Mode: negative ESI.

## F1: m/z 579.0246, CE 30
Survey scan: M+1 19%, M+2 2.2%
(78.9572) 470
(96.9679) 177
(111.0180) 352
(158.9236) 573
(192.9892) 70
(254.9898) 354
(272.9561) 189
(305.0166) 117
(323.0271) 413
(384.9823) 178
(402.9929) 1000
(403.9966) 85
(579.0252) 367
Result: [M-H]-, C15H22N2O18P2, O(CC1OC(n2ccc(O)nc2=O)C(O)C1O)P(=O)(O)OP(=O)(O)OC1OC(C(=O)O)C(O)C(O)C1O, Uridine 5'-diphosphoglucuronic acid [level 2] Isomers are not excluded. tR 0.1 min.
Annotated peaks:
192.9892 C5H6O6P-
254.9898 C6H8O9P-
305.0166 C9H10N2O8P-
323.0271 C9H12N2O9P-
402.9929 C9H13N2O12P2-
579.0252 precursor

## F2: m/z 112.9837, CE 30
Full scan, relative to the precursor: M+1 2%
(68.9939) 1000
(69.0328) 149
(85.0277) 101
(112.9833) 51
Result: Unknown. tR 0.2 min.

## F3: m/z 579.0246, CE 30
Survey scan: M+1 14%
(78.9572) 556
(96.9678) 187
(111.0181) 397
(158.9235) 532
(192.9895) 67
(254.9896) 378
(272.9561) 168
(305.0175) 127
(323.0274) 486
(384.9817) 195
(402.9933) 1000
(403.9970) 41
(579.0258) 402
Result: Putatively Uridine 5'-diphosphoglucuronic acid (C15H22N2O18P2, [M-H]-): O=C(O)C1OC(OP(=O)(O)OP(=O)(O)OCC2OC(n3ccc(O)nc3=O)C(O)C2O)C(O)C(O)C1O A positional isomer or stereoisomer could give the same spectrum. tR 0.4 min.
Annotated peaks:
192.9895 C5H6O6P-
254.9896 C6H8O9P-
305.0175 C7H15O9P2-
384.9817 C9H11N2O11P2-
402.9933 C9H13N2O12P2-
579.0258 precursor

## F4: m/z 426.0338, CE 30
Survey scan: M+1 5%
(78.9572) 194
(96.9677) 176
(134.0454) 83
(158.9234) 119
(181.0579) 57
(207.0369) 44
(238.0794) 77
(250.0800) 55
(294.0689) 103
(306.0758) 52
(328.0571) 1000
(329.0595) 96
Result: Unknown. tR 1.5 min.

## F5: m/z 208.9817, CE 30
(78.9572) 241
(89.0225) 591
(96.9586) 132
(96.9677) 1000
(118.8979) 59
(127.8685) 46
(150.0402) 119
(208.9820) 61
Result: No confident match or formula. tR 1.5 min.

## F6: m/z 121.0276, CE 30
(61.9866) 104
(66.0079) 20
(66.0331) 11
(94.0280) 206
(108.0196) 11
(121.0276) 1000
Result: Not annotated. tR 1.8 min.

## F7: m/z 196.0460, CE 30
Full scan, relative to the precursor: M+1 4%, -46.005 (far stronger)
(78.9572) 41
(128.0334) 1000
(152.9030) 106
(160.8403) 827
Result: Ion formula C6H6N5O3-; adduct and structure open. Another ion of the same compound would help confirm this. Estimated probability 0.91. tR 1.8 min.

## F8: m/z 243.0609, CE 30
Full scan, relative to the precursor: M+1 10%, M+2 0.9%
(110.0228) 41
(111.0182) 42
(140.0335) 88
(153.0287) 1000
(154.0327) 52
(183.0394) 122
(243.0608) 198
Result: Neutral formula C9H12N2O6 ([M-H]-); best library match Pseudouridine, SMILES O=c1[nH]cc(C2OC(CO)C(O)C2O)c(=O)[nH]1. tR 1.9 min.
Annotated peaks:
140.0335 C6H6NO3-
153.0287 C6H5N2O3- loss of C3H6O3
183.0394 C7H7N2O4- loss of C2H4O2
243.0608 precursor

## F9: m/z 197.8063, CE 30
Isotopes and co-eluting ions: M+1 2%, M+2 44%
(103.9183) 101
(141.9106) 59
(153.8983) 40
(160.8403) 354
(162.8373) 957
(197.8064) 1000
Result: No confident match or formula. tR 2.8 min.

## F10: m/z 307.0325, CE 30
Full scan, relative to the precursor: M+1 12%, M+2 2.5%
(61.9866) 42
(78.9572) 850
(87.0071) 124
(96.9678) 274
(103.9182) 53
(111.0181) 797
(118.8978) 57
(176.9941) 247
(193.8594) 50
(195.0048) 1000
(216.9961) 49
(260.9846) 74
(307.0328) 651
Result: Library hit: Deoxyuridine-monophosphate; C9H13N2O8P; [M-H]-; O=c1nc(O)ccn1C1CC(O)C(COP(=O)(O)O)O1. tR 2.9 min.
Annotated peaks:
176.9941 C5H6O5P-
195.0048 C5H8O6P- (*C1CC(O)C(COP(=O)(O)O)O1)
307.0328 precursor

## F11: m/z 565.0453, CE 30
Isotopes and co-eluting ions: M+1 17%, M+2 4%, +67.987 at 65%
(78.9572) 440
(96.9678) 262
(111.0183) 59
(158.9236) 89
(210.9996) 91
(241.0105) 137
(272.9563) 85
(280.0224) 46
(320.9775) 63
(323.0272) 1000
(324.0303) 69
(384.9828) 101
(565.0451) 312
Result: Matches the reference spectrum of Uridine diphosphate glucose. Formula C15H24N2O17P2, ion [M-H]-, structure O=c1ccn(C2OC(COP(=O)(O)OP(=O)(O)OC3OC(CO)C(O)C(O)C3O)C(O)C2O)c(=O)[nH]1. Isomers are not excluded. tR 2.9 min.
Annotated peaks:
210.9996 C5H8O7P-
241.0105 C6H10O8P-
384.9828 C9H11N2O11P2-
565.0451 precursor

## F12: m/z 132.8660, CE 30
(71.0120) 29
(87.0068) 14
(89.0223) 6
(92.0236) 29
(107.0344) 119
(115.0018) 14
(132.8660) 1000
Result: No annotation. tR 3.7 min.

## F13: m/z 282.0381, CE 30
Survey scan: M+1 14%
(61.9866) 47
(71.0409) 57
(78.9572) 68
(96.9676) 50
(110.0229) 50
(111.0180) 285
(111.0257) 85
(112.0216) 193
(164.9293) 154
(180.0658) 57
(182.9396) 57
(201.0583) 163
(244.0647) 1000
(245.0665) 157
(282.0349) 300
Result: No confident match or formula. tR 3.8 min.

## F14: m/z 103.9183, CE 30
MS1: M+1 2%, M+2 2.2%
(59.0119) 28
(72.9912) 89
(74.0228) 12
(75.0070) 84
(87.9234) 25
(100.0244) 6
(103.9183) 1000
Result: No annotation. tR 4.3 min.

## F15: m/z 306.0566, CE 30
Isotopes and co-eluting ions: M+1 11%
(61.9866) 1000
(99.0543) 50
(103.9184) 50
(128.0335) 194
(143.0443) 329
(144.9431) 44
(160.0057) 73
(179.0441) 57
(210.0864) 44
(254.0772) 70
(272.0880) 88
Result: Unassigned. tR 4.3 min.

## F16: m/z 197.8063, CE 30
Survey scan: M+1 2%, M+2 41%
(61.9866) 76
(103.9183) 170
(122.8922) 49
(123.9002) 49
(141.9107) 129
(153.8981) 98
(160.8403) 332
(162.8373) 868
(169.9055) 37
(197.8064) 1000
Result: Unassigned. tR 4.5 min.

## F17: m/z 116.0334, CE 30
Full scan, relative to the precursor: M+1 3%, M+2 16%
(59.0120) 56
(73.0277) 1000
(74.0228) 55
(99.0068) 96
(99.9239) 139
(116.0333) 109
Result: No confident match or formula. tR 4.7 min.

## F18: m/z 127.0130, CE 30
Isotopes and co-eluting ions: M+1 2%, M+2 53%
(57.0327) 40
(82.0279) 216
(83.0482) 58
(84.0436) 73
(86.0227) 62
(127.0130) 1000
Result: Not annotated. tR 4.7 min.

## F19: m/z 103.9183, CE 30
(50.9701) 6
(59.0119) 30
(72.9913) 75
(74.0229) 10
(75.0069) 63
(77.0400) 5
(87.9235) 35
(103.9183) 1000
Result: Unknown. tR 5.1 min.

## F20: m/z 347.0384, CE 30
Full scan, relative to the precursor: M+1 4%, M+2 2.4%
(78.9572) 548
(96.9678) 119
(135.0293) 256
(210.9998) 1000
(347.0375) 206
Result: Ion formula C10H12N4O8P-; adduct and structure open. Estimated probability 1.00. tR 5.1 min.
Annotated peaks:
135.0293 C4H7O5-
210.9998 C5H8O7P-
347.0375 precursor

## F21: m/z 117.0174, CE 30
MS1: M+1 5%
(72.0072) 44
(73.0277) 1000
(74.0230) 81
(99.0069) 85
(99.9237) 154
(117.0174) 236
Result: Unassigned. tR 5.2 min.

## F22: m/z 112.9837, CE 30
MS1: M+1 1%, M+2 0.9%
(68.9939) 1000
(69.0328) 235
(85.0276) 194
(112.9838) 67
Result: Unassigned. tR 5.4 min.

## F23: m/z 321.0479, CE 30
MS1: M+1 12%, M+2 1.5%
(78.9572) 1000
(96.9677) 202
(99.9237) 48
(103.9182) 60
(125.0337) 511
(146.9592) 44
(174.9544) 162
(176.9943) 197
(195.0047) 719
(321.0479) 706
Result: Putatively Thymidine 5'-monophosphate (C10H15N2O8P, [M-H]-): Cc1cn(C2CC(O)C(COP(=O)(O)O)O2)c(=O)[nH]c1=O. tR 5.8 min.
Annotated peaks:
146.9592 C2N2O4P-
174.9544 C3N2O5P-
176.9943 C5H6O5P-
195.0047 C5H8O6P- (*C1CC(O)C(COP(=O)(O)O)O1)
321.0479 precursor

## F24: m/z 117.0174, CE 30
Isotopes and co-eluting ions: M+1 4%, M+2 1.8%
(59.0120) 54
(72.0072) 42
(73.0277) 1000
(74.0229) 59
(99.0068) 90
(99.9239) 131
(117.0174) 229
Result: No confident match or formula. tR 5.9 min.

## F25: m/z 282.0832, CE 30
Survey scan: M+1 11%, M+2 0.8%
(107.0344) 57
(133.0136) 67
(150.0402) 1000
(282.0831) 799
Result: Ion formula C10H12N5O5-; adduct and structure open. Estimated probability 1.00. tR 6.2 min.
Annotated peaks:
107.0344 C3H7O4-
133.0136 C4H5O5-
282.0831 precursor

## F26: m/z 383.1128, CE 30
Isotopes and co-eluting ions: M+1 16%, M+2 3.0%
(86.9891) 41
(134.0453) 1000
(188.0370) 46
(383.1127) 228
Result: Putatively S-adenosylhomocysteine (C14H20N6O5S, [M-H]-): C1(n2cnc3c(N)ncnc32)OC(CSCCC(N)C(=O)O)C(O)C1O Regioisomers cannot be ruled out by MS2. tR 6.5 min.
Annotated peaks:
134.0453 C4H8NO4-
188.0370 C7H10NO3S-
383.1127 precursor

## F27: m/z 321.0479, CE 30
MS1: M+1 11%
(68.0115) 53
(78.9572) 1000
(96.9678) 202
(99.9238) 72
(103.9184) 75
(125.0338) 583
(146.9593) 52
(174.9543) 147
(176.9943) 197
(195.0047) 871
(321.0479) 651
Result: Putatively Thymidine 5'-monophosphate (C10H15N2O8P, [M-H]-): Cc1cn(C2CC(O)C(COP(=O)(O)O)O2)c(=O)[nH]c1=O. tR 6.5 min.
Annotated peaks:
146.9593 C2N2O4P-
174.9543 C3N2O5P-
176.9943 C5H6O5P-
195.0047 C5H8O6P- (*C1CC(O)C(COP(=O)(O)O)O1)
321.0479 precursor

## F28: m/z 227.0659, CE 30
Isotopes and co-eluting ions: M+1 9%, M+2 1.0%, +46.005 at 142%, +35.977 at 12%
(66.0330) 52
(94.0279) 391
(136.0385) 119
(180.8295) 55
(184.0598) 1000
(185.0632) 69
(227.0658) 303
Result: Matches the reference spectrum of deoxyuridine. Formula C9H12N2O5, ion [M-H]-, structure O=c1ccn(C2CC(O)C(CO)O2)c(=O)[nH]1. tR 6.6 min.
Annotated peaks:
184.0598 C8H10NO4- loss of HNCO
227.0658 precursor

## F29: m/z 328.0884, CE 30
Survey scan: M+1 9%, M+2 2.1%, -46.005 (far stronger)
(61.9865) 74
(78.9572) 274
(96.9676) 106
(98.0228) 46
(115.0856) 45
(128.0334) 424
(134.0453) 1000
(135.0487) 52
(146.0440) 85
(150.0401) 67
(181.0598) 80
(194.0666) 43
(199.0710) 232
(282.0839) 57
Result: Ion formula C11H14N5O7-; adduct and structure open. Another ion of the same compound would help confirm this. Estimated probability 0.98. tR 8.1 min.
Annotated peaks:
134.0453 C4H8NO4-
150.0401 C4H8NO5-
181.0598 C8H9N2O3-
199.0710 C8H11N2O4-

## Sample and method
Source: Homo sapiens
Sample: strain: RKO; method: negative mode, HSS T3 reversed phase; genotype: SIRT3 knockdown (shSIRT3); treatment: nicotinamide 10 mM for 6 h, then pyruvate deprivation; material: colorectal cancer cells; time: 72 h pyruvate deprivation
Study: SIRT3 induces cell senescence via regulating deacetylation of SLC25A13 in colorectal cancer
